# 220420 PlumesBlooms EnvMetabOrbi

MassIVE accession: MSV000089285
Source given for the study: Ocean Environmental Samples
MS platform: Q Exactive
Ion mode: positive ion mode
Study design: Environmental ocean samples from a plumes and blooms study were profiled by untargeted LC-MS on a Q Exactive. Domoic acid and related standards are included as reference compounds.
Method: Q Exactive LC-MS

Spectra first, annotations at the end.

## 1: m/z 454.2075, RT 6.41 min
81.070 = 61 "C6H9+"; 109.065 = 37 "C7H9O+"; 159.081 = 63 "C11H11O+"; 373.165 = 52 "C21H25O6+ (loss of CH7NO3)"; 401.158 = 50; 401.198 = 54; 419.170 = 100 "C22H27O8+ (loss of H2O + NH3)"; 419.211 = 43; 436.147 = 74; 437.177 = 48
## 2: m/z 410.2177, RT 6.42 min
311.164 = 34 "C20H23O3+ (loss of CH9NO4)"; 315.159 = 40 "C19H23O4+ (loss of C2H9NO3)"; 329.138 = 36 "C19H21O5+ (loss of C2H11NO2)"; 329.175 = 53 "C20H25O4+ (loss of CH7NO3)"; 347.149 = 41 "C19H23O6+ (loss of C2H9NO)"; 357.170 = 56 "C21H25O5+ (loss of 2 H2O + NH3)"; 375.143 = 72; 375.181 = 100 "C21H27O6+ (loss of H2O + NH3)"; 393.154 = 70; 393.192 = 57 "C21H29O7+ (loss of NH3)"
## 3: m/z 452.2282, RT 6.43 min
81.070 = 36 "C6H9+"; 159.081 = 37 "C11H11O+"; 353.176 = 29 "C22H25O4+ (loss of CH9NO4)"; 371.186 = 49 "C22H27O5+ (loss of CH7NO3)"; 399.181 = 56 "C23H27O6+ (loss of 2 H2O + NH3)"; 417.151 = 29; 417.191 = 100 "C23H29O7+ (loss of H2O + NH3)"; 434.147 = 39; 435.160 = 36; 435.203 = 47 "C23H31O8+ (loss of NH3)"
## 4: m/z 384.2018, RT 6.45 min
129.091 = 42 "C7H13O2+"; 289.143 = 32 "C17H21O4+ (loss of C2H9NO3)"; 303.159 = 57 "C18H23O4+ (loss of CH7NO3)"; 317.139 = 29 "C18H21O5+ (loss of CH9NO2)"; 321.170 = 45 "C18H25O5+ (loss of CH5NO2)"; 331.154 = 56 "C19H23O5+ (loss of 2 H2O + NH3)"; 335.149 = 36 "C18H23O6+ (loss of CH7NO)"; 349.127 = 31; 349.165 = 100 "C19H25O6+ (loss of H2O + NH3)"; 367.176 = 70 "C19H27O7+ (loss of NH3)"
## 5: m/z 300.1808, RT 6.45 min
95.086 = 8 "C7H11+"; 97.065 = 13 "C6H9O+"; 113.096 = 25 "C7H13O+ (loss of C8H13NO4)"; 155.107 = 100 "C9H15O2+ (loss of C6H11NO3)"; 181.086 = 16 "C10H13O3+ (loss of C5H13NO2)"; 207.102 = 8 "C12H15O3+ (loss of C3H11NO2)"; 223.133 = 27 "C13H19O3+ (loss of C2H7NO2)"; 225.112 = 19 "C12H17O4+ (loss of C3H9NO)"; 265.144 = 32 "C15H21O4+ (loss of H2O + NH3)"; 283.154 = 77 "C15H23O5+ (loss of NH3)"
## 6: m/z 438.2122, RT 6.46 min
274.181 = 40 "C17H24NO2+ (loss of C5H8O6)"; 329.175 = 29 "C20H25O4+ (loss of C2H7NO4)"; 343.155 = 33 "C20H23O5+ (loss of C2H9NO3)"; 357.170 = 55 "C21H25O5+ (loss of CH7NO3)"; 375.182 = 39; 385.164 = 51 "C22H25O6+ (loss of 2 H2O + NH3)"; 385.203 = 33; 403.175 = 100 "C22H27O7+ (loss of H2O + NH3)"; 420.150 = 52; 421.188 = 80
## 7: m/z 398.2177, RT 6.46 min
299.164 = 33 "C19H23O3+ (loss of CH9NO4)"; 303.123 = 34 "C17H19O5+ (loss of C3H13NO2)"; 317.138 = 38 "C18H21O5+ (loss of C2H11NO2)"; 317.175 = 52 "C19H25O4+ (loss of CH7NO3)"; 335.148 = 49; 345.170 = 87 "C20H25O5+ (loss of 2 H2O + NH3)"; 363.143 = 67; 363.181 = 100 "C20H27O6+ (loss of H2O + NH3)"; 381.153 = 51; 381.191 = 47 "C20H29O7+ (loss of NH3)"
## 8: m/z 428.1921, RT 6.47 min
129.091 = 100 "C7H13O2+"; 252.160 = 38 "C14H22NO3+ (loss of C6H8O6)"; 333.133 = 13 "C18H21O6+ (loss of C2H9NO3)"; 347.186 = 13; 348.290 = 12; 375.181 = 17; 379.135 = 12; 392.280 = 77; 393.153 = 21; 393.192 = 21
## 9: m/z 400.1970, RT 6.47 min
287.128 = 39 "C17H19O4+ (loss of C2H11NO4)"; 305.138 = 56 "C17H21O5+ (loss of C2H9NO3)"; 319.154 = 56 "C18H23O5+ (loss of CH7NO3)"; 333.133 = 41 "C18H21O6+ (loss of CH9NO2)"; 337.165 = 48 "C18H25O6+ (loss of CH5NO2)"; 347.149 = 52 "C19H23O6+ (loss of 2 H2O + NH3)"; 347.186 = 37; 351.144 = 44 "C18H23O7+ (loss of CH7NO)"; 365.159 = 100 "C19H25O7+ (loss of H2O + NH3)"; 383.170 = 54 "C19H27O8+ (loss of NH3)"
## 10: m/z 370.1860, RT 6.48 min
275.128 = 29 "C16H19O4+ (loss of C2H9NO3)"; 289.144 = 43 "C17H21O4+ (loss of CH7NO3)"; 293.139 = 27 "C16H21O5+ (loss of C2H7NO2)"; 307.155 = 50 "C17H23O5+ (loss of CH5NO2)"; 317.139 = 42 "C18H21O5+ (loss of 2 H2O + NH3)"; 317.176 = 41; 335.149 = 100 "C18H23O6+ (loss of H2O + NH3)"; 335.186 = 49; 352.238 = 52; 353.160 = 77 "C18H25O7+ (loss of NH3)"
## 11: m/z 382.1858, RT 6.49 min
287.128 = 31 "C17H19O4+ (loss of C2H9NO3)"; 301.144 = 50 "C18H21O4+ (loss of CH7NO3)"; 301.180 = 33; 319.154 = 64 "C18H23O5+ (loss of CH5NO2)"; 329.138 = 36 "C19H21O5+ (loss of 2 H2O + NH3)"; 329.175 = 46; 347.149 = 100 "C19H23O6+ (loss of H2O + NH3)"; 347.186 = 65; 365.159 = 99 "C19H25O7+ (loss of NH3)"; 365.197 = 40
## 12: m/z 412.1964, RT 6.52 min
125.060 = 33 "C7H9O2+"; 157.086 = 43 "C8H13O3+"; 317.139 = 39 "C18H21O5+ (loss of C2H9NO3)"; 331.154 = 62 "C19H23O5+ (loss of CH7NO3)"; 349.165 = 43 "C19H25O6+ (loss of CH5NO2)"; 359.148 = 46 "C20H23O6+ (loss of 2 H2O + NH3)"; 363.144 = 41 "C19H23O7+ (loss of CH7NO)"; 377.159 = 100 "C20H25O7+ (loss of H2O + NH3)"; 377.197 = 42; 395.170 = 71 "C20H27O8+ (loss of NH3)"

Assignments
1 (454.2075): Ion C22H32NO9+, likely [M+NH4]+ of C22H28O9; structure open. (p = 0.94)
2 (410.2177): Ion C21H32NO7+, likely [M+NH4]+ of C21H28O7; structure open. (p = 0.97)
3 (452.2282): Ion C23H34NO8+, likely [M+NH4]+ of C23H30O8; structure open.
4 (384.2018): Ion C19H30NO7+, likely [M+NH4]+ of C19H26O7; structure open. (p = 0.98)
5 (300.1808): Ion C15H26NO5+, likely [M+NH4]+ of C15H22O5; structure open. (p = 0.99)
6 (438.2122): Composition C22H32NO8+; not identified further.
7 (398.2177): Ion C20H32NO7+, likely [M+NH4]+ of C20H28O7; structure open.
8 (428.1921): Composition C20H30NO9+; not identified further. (p = 0.91)
9 (400.1970): Ion C19H30NO8+, likely [M+NH4]+ of C19H26O8; structure open. (p = 0.97)
10 (370.1860): Ion C18H28NO7+, likely [M+NH4]+ of C18H24O7; structure open.
11 (382.1858): Ion C19H28NO7+, likely [M+NH4]+ of C19H24O7; structure open.
12 (412.1964): Ion C20H30NO8+, likely [M+NH4]+ of C20H26O8; structure open. (p = 0.95)
